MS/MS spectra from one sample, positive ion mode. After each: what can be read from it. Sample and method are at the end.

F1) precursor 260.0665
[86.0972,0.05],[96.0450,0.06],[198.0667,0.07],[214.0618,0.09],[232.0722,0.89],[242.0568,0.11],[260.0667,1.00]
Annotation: Likely formula C12H9N3O4 ([M+H]+, ion C12H10N3O4+). Estimated probability 0.81. RT = 6.4 min.
Peaks:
  260.0667 = C12H10N3O4+ precursor
  242.0568 = C12H8N3O3+ (loss of H2O)
  232.0722 = C11H10N3O3+ (loss of CO)
  214.0618 = C11H8N3O2+ (loss of CH2O2)
  198.0667 = C11H8N3O+ (loss of CH2O3)
  96.0450 = C5H6NO+

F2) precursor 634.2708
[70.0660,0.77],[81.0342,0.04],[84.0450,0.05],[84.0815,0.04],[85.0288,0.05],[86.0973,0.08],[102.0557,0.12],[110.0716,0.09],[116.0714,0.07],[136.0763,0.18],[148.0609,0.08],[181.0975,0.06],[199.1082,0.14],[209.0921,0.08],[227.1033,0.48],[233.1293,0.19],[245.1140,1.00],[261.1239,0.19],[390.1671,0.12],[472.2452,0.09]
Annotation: Likely formula C29H39N5O11 ([M+H]+, ion C29H40N5O11+). Class: Polypeptides. Estimated probability 0.99. RT = 6.4 min.
Peaks:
  472.2452 = C25H34N3O6+
  390.1671 = C19H24N3O6+
  261.1239 = C14H17N2O3+
  245.1140 = C10H17N2O5+
  233.1293 = C13H17N2O2+
  227.1033 = C10H15N2O4+
  199.1082 = C9H15N2O3+
  181.0975 = C9H13N2O2+
  148.0609 = C5H10NO4+
  136.0763 = C8H10NO+
  116.0714 = C5H10NO2+
  110.0716 = C5H8N3+
  102.0557 = C4H8NO2+
  86.0973 = C5H12N+
  85.0288 = C4H5O2+
  84.0815 = C5H10N+
  84.0450 = C4H6NO+
  81.0342 = C5H5O+
  70.0660 = C4H8N+

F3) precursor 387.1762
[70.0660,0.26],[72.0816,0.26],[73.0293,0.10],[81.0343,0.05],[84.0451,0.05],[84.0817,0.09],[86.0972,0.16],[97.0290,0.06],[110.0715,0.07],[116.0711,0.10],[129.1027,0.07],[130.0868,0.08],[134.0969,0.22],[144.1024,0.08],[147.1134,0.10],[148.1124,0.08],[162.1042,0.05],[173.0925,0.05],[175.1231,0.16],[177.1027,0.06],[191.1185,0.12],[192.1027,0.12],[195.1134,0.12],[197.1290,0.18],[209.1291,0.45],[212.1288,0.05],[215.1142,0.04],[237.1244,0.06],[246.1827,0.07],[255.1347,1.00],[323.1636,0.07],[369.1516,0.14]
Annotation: Likely formula C17H26N2O8 ([M+H]+, ion C17H27N2O8+). Estimated probability 0.95. RT = 6.4 min.
Peaks:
  255.1347 = C12H19N2O4+
  237.1244 = C12H17N2O3+
  212.1288 = C11H18NO3+
  209.1291 = C11H17N2O2+
  197.1290 = C10H17N2O2+
  195.1134 = C10H15N2O2+
  192.1027 = C11H14NO2+
  191.1185 = C11H15N2O+
  177.1027 = C10H13N2O+
  175.1231 = C11H15N2+
  173.0925 = C7H13N2O3+
  148.1124 = C10H14N+
  147.1134 = C6H15N2O2+
  144.1024 = C7H14NO2+
  134.0969 = C9H12N+
  130.0868 = C6H12NO2+
  129.1027 = C6H13N2O+
  116.0711 = C5H10NO2+
  97.0290 = C5H5O2+
  86.0972 = C5H12N+
  84.0817 = C5H10N+
  84.0451 = C4H6NO+
  81.0343 = C5H5O+
  73.0293 = C3H5O2+
  72.0816 = C4H10N+
  70.0660 = C4H8N+

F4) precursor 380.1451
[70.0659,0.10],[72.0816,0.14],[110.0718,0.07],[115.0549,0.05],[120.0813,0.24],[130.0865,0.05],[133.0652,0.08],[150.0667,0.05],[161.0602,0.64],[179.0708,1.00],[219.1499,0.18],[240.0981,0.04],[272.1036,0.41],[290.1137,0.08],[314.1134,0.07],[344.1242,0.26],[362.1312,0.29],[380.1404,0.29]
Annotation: Best ion formula, uncertain: C17H22N3O7+. Estimated probability 0.51. RT = 6.4 min.
Peaks:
  290.1137 = C14H16N3O4+ (loss of C3H6O3)
  272.1036 = C14H14N3O3+
  240.0981 = C10H14N3O4+
  219.1499 = C13H19N2O+
  179.0708 = C10H11O3+
  161.0602 = C10H9O2+
  150.0667 = C7H8N3O+
  133.0652 = C9H9O+
  130.0865 = C6H12NO2+
  120.0813 = C8H10N+
  115.0549 = C9H7+
  110.0718 = C5H8N3+
  72.0816 = C4H10N+
  70.0659 = C4H8N+

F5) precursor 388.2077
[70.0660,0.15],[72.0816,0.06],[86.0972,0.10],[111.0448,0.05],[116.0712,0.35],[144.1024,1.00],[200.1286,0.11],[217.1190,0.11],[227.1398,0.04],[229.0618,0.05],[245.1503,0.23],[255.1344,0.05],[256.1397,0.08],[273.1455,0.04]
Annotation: Likely formula C17H29N3O7 ([M+H]+, ion C17H30N3O7+). Class: Carboxylic acids and derivatives. Estimated probability 0.94. RT = 6.4 min.
Peaks:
  273.1455 = C12H21N2O5+
  256.1397 = C9H22NO7+
  255.1344 = C12H19N2O4+
  245.1503 = C11H21N2O4+
  227.1398 = C11H19N2O3+
  217.1190 = C9H17N2O4+
  200.1286 = C10H18NO3+
  144.1024 = C7H14NO2+
  116.0712 = C5H10NO2+
  111.0448 = C6H7O2+
  86.0972 = C5H12N+
  72.0816 = C4H10N+
  70.0660 = C4H8N+

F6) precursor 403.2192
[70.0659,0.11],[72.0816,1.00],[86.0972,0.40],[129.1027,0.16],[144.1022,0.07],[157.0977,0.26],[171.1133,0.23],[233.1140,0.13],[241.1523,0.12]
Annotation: Likely formula C17H30N4O7 ([M+H]+, ion C17H31N4O7+). Estimated probability 0.93. RT = 6.4 min.
Candidates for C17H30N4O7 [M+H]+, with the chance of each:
  CC(C)CC(NC(=O)CN)C(=O)NC(C(=O)NC(CC(=O)O)C(=O)O)C(C)C (in silico) 0.07
  CCC(C)C(NC(=O)CN)C(=O)NC(C(=O)NC(CC(=O)O)C(=O)O)C(C)C (in silico) 0.04
  something else 0.89
Peaks:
  241.1523 = C7H21N4O5+
  233.1140 = C9H17N2O5+
  171.1133 = C8H15N2O2+
  157.0977 = C7H13N2O2+
  144.1022 = C7H14NO2+
  129.1027 = C6H13N2O+
  86.0972 = C5H12N+
  72.0816 = C4H10N+
  70.0659 = C4H8N+

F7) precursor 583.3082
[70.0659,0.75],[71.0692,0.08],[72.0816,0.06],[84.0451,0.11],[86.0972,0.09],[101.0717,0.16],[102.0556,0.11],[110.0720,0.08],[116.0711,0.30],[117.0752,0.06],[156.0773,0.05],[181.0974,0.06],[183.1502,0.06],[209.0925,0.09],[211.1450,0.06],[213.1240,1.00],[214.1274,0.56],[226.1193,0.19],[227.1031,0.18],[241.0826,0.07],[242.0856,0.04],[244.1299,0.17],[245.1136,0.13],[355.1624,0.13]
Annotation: Likely formula C26H42N6O9 ([M+H]+, ion C26H43N6O9+). Estimated probability 1.00. RT = 6.4 min.
Peaks:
  355.1624 = C15H23N4O6+
  245.1136 = C10H17N2O5+
  244.1299 = C10H18N3O4+
  241.0826 = C10H13N2O5+
  227.1031 = C10H15N2O4+
  226.1193 = C10H16N3O3+
  213.1240 = C10H17N2O3+
  211.1450 = C11H19N2O2+
  209.0925 = C10H13N2O3+
  183.1502 = C10H19N2O+
  181.0974 = C9H13N2O2+
  156.0773 = C6H10N3O2+
  116.0711 = C5H10NO2+
  110.0720 = C5H8N3+
  102.0556 = C4H8NO2+
  101.0717 = C4H9N2O+
  86.0972 = C5H12N+
  84.0451 = C4H6NO+
  72.0816 = C4H10N+
  70.0659 = C4H8N+

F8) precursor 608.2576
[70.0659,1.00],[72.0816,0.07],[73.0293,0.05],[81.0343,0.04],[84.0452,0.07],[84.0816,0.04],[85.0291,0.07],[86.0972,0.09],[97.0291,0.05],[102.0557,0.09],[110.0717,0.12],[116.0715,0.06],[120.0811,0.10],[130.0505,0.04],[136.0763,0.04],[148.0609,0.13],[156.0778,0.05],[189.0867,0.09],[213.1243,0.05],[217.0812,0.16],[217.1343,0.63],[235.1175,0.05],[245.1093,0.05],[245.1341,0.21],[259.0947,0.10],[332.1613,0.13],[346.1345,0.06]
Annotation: Likely formula C27H37N5O11 ([M+H]+, ion C27H38N5O11+). Class: Polypeptides. Estimated probability 0.98. RT = 6.4 min.
Peaks:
  332.1613 = C17H22N3O4+
  245.1341 = C19H17+
  217.1343 = C13H17N2O+
  217.0812 = C6H11N5O4+•
  213.1243 = C10H17N2O3+
  156.0778 = C6H10N3O2+
  148.0609 = C5H10NO4+
  136.0763 = C8H10NO+
  130.0505 = C5H8NO3+
  120.0811 = C8H10N+
  116.0715 = C5H10NO2+
  110.0717 = C5H8N3+
  102.0557 = C4H8NO2+
  97.0291 = C5H5O2+
  86.0972 = C5H12N+
  85.0291 = C4H5O2+
  84.0816 = C5H10N+
  84.0452 = C4H6NO+
  81.0343 = C5H5O+
  73.0293 = C3H5O2+
  72.0816 = C4H10N+
  70.0659 = C4H8N+

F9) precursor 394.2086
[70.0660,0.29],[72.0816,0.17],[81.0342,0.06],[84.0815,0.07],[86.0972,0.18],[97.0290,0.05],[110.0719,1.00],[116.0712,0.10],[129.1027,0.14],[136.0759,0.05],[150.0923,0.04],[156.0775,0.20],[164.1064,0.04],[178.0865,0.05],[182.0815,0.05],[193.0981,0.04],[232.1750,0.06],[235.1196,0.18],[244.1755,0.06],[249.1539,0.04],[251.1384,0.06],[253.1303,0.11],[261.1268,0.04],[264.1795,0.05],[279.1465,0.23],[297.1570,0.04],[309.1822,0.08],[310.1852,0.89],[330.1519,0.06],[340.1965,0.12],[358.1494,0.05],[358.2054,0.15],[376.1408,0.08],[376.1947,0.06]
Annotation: Likely formula C18H27N5O5 ([M+H]+, ion C18H28N5O5+). Class: Carboxylic acids and derivatives. Estimated probability 0.98. RT = 6.4 min.
Peaks:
  309.1822 = C16H25N2O4+ (loss of C2H3N3O)
  297.1570 = C13H21N4O4+ (loss of C5H7NO)
  279.1465 = C13H19N4O3+
  253.1303 = C11H17N4O3+
  235.1196 = C11H15N4O2+
  193.0981 = C10H13N2O2+
  182.0815 = C9H12NO3+
  178.0865 = C10H12NO2+
  156.0775 = C6H10N3O2+
  150.0923 = C9H12NO+
  136.0759 = C8H10NO+
  129.1027 = C6H13N2O+
  116.0712 = C5H10NO2+
  110.0719 = C5H8N3+
  97.0290 = C5H5O2+
  86.0972 = C5H12N+
  84.0815 = C5H10N+
  81.0342 = C5H5O+
  72.0816 = C4H10N+
  70.0660 = C4H8N+

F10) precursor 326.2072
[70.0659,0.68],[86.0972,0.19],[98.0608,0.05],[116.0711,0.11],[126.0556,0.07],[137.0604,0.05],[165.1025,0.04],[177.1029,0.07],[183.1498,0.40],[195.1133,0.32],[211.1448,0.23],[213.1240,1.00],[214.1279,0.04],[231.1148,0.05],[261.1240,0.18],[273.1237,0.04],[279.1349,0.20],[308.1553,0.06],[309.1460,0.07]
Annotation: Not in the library, but it fragments like diprotin A (CCC(C)C(N)C(=O)N1CCCC1C(=O)NC(C(=O)O)C(C)CC) offset by -16.0313 = -CH4. Ion C16H28N3O4+, neutral C16H27N3O4. Treat the relationship as a lead only. RT = 6.4 min.
Peaks:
  213.1240 = C10H17N2O3+
  211.1448 = C11H19N2O2+
  195.1133 = C10H15N2O2+
  183.1498 = C10H19N2O+
  126.0556 = C6H8NO2+
  116.0711 = C5H10NO2+
  98.0608 = C5H8NO+
  86.0972 = C5H12N+
  70.0659 = C4H8N+

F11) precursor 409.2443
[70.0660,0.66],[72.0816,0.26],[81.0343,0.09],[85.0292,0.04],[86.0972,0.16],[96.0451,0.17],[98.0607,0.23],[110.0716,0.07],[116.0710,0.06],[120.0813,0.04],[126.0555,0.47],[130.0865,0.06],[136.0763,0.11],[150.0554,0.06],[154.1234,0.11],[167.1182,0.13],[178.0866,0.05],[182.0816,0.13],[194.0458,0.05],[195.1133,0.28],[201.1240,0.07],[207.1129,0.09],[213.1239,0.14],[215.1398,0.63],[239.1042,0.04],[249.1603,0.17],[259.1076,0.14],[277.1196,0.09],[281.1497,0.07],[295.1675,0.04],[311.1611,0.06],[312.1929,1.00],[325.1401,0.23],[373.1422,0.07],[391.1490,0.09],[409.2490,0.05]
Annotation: Likely formula C20H32N4O5 ([M+H]+, ion C20H33N4O5+). Estimated probability 1.00. RT = 6.4 min.
Peaks:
  409.2490 = C20H33N4O5+ precursor
  312.1929 = C15H26N3O4+ (loss of C5H7NO)
  311.1611 = C15H23N2O5+ (loss of C5H10N2)
  295.1675 = C15H23N2O4+
  277.1196 = C14H17N2O4+
  249.1603 = C14H21N2O2+
  239.1042 = C11H15N2O4+
  215.1398 = C10H19N2O3+
  213.1239 = C10H17N2O3+
  207.1129 = C11H15N2O2+
  201.1240 = C9H17N2O3+
  195.1133 = C10H15N2O2+
  194.0458 = C9H8NO4+
  182.0816 = C9H12NO3+
  178.0866 = C10H12NO2+
  167.1182 = C9H15N2O+
  154.1234 = C9H16NO+
  150.0554 = C8H8NO2+
  136.0763 = C8H10NO+
  130.0865 = C6H12NO2+
  126.0555 = C6H8NO2+
  120.0813 = C8H10N+
  116.0710 = C5H10NO2+
  110.0716 = C5H8N3+
  98.0607 = C5H8NO+
  96.0451 = C5H6NO+
  86.0972 = C5H12N+
  85.0292 = C4H5O2+
  81.0343 = C5H5O+
  72.0816 = C4H10N+
  70.0660 = C4H8N+

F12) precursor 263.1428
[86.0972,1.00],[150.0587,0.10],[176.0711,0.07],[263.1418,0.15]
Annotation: Ion formula C11H23N2O3S+; adduct and structure open. Class: Carboxylic acids and derivatives. Estimated probability 0.95. RT = 6.4 min.
Peaks:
  263.1418 = C11H23N2O3S+ precursor
  150.0587 = C5H12NO2S+
  86.0972 = C5H12N+

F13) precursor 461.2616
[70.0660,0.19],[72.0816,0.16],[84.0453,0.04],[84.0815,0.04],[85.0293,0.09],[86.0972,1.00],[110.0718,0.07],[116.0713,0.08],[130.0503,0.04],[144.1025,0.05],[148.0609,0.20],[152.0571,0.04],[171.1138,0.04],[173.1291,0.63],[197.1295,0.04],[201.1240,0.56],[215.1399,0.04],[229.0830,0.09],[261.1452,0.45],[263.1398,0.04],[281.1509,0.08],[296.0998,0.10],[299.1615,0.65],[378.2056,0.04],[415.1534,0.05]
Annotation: Likely formula C20H36N4O8 ([M+H]+, ion C20H37N4O8+). Estimated probability 0.99. RT = 6.4 min.
Peaks:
  378.2056 = C19H28N3O5+ (loss of CH9NO3)
  299.1615 = C14H23N2O5+
  281.1509 = C14H21N2O4+
  261.1452 = C11H21N2O5+
  229.0830 = C9H13N2O5+
  215.1399 = C10H19N2O3+
  201.1240 = C9H17N2O3+
  197.1295 = C10H17N2O2+
  173.1291 = C8H17N2O2+
  171.1138 = C8H15N2O2+
  148.0609 = C5H10NO4+
  144.1025 = C7H14NO2+
  130.0503 = C5H8NO3+
  116.0713 = C5H10NO2+
  110.0718 = C5H8N3+
  86.0972 = C5H12N+
  85.0293 = C4H5O2+
  84.0815 = C5H10N+
  84.0453 = C4H6NO+
  72.0816 = C4H10N+
  70.0660 = C4H8N+

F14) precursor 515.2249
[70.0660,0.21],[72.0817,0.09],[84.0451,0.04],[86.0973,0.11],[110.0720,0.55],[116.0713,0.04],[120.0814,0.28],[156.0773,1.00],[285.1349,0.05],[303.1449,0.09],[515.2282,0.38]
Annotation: Likely formula C24H30N6O7 ([M+H]+, ion C24H31N6O7+). Class: Polypeptides. Estimated probability 0.99. RT = 6.4 min.
Peaks:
  515.2282 = C24H31N6O7+ precursor
  303.1449 = C14H23O7+
  156.0773 = C6H10N3O2+
  120.0814 = C8H10N+
  116.0713 = C5H10NO2+
  110.0720 = C5H8N3+
  86.0973 = C5H12N+
  84.0451 = C4H6NO+
  72.0817 = C4H10N+
  70.0660 = C4H8N+

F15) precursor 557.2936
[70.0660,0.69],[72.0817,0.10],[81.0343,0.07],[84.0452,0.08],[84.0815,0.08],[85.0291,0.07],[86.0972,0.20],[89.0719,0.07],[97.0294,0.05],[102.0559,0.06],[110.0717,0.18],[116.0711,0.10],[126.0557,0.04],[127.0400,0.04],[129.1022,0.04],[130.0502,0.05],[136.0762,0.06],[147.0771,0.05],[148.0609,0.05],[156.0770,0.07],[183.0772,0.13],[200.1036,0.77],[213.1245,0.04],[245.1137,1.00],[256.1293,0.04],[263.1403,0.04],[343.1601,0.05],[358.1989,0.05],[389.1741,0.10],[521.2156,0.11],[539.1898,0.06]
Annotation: Likely formula C24H40N6O9 ([M+H]+, ion C24H41N6O9+). Class: Polypeptides. Estimated probability 0.99. RT = 6.4 min.
Peaks:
  358.1989 = C16H28N3O6+
  263.1403 = C14H19N2O3+
  245.1137 = C10H17N2O5+
  213.1245 = C10H17N2O3+
  200.1036 = C8H14N3O3+
  183.0772 = C8H11N2O3+
  156.0770 = C6H10N3O2+
  148.0609 = C5H10NO4+
  147.0771 = C5H11N2O3+
  136.0762 = C8H10NO+
  130.0502 = C5H8NO3+
  129.1022 = C6H13N2O+
  127.0400 = C6H7O3+
  126.0557 = C6H8NO2+
  116.0711 = C5H10NO2+
  110.0717 = C5H8N3+
  102.0559 = C4H8NO2+
  97.0294 = C5H5O2+
  89.0719 = C3H9N2O+
  86.0972 = C5H12N+
  85.0291 = C4H5O2+
  84.0815 = C5H10N+
  84.0452 = C4H6NO+
  81.0343 = C5H5O+
  72.0817 = C4H10N+
  70.0660 = C4H8N+

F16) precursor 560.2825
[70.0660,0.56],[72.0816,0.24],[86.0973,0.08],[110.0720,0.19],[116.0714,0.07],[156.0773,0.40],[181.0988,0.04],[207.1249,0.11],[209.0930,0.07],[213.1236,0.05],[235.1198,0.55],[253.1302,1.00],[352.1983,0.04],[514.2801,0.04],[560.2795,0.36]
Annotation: Likely formula C26H37N7O7 ([M+H]+, ion C26H38N7O7+). Class: Polypeptides. Estimated probability 0.91. RT = 6.4 min.
Peaks:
  560.2795 = C26H38N7O7+ precursor
  514.2801 = C25H36N7O5+ (loss of CH2O2)
  352.1983 = C16H26N5O4+
  235.1198 = C11H15N4O2+
  213.1236 = C10H17N2O3+
  209.0930 = C10H13N2O3+
  207.1249 = C10H15N4O+
  181.0988 = C9H13N2O2+
  156.0773 = C6H10N3O2+
  116.0714 = C5H10NO2+
  110.0720 = C5H8N3+
  86.0973 = C5H12N+
  72.0816 = C4H10N+
  70.0660 = C4H8N+

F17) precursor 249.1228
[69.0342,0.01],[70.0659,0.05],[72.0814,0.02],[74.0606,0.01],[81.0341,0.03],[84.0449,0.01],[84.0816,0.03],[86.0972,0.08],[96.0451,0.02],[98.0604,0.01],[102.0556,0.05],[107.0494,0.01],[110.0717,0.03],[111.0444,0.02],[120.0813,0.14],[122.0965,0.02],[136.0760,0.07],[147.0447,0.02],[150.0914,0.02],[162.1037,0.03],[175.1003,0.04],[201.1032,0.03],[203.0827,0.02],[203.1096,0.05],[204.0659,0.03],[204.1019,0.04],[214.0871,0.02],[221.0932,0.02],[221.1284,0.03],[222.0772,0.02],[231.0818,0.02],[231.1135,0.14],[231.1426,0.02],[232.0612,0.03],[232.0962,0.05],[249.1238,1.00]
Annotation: Best ion formula, uncertain: C13H17N2O3+. Estimated probability 0.58. RT = 6.4 min.
Peaks:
  249.1238 = C13H17N2O3+ precursor
  231.1135 = C13H15N2O2+ (loss of H2O)
  221.0932 = C11H13N2O3+ (loss of C2H4)
  214.0871 = C13H12NO2+ (loss of H2O + NH3)
  204.1019 = C12H14NO2+ (loss of CH3NO)
  204.0659 = C11H10NO3+ (loss of C2H7N)
  203.0827 = C11H11N2O2+ (loss of C2H6O)
  201.1032 = C12H13N2O+ (loss of CH4O2)
  175.1003 = C11H13NO+•
  162.1037 = C11H14O+•
  150.0914 = C9H12NO+ (loss of C4H5NO2)
  147.0447 = C9H7O2+
  136.0760 = C8H10NO+
  122.0965 = C8H12N+
  120.0813 = C8H10N+
  111.0444 = C6H7O2+
  107.0494 = C7H7O+
  102.0556 = C4H8NO2+
  98.0604 = C5H8NO+
  96.0451 = C5H6NO+
  86.0972 = C5H12N+
  84.0816 = C5H10N+
  84.0449 = C4H6NO+
  81.0341 = C5H5O+
  74.0606 = C3H8NO+
  72.0814 = C4H10N+
  70.0659 = C4H8N+
  69.0342 = C4H5O+

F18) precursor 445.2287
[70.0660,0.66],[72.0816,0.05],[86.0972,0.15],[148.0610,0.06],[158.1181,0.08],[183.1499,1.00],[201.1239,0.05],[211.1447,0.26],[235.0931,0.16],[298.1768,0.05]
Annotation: Likely formula C19H32N4O8 ([M+H]+, ion C19H33N4O8+). Estimated probability 0.99. RT = 6.5 min.
Peaks:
  298.1768 = C14H24N3O4+
  235.0931 = C8H15N2O6+
  211.1447 = C11H19N2O2+
  201.1239 = C9H17N2O3+
  183.1499 = C10H19N2O+
  158.1181 = C8H16NO2+
  148.0610 = C5H10NO4+
  86.0972 = C5H12N+
  72.0816 = C4H10N+
  70.0660 = C4H8N+

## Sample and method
Source given for the study: cereal vinegar sediment (food)
MS platform: Q Exactive HF-X
Sample: material: cereal vinegar sediment; extract: 80% methanol; method: positive mode, HSS T3, Q Exactive HF-X
Study: LC-MS raw data for cereal vinegar sediments
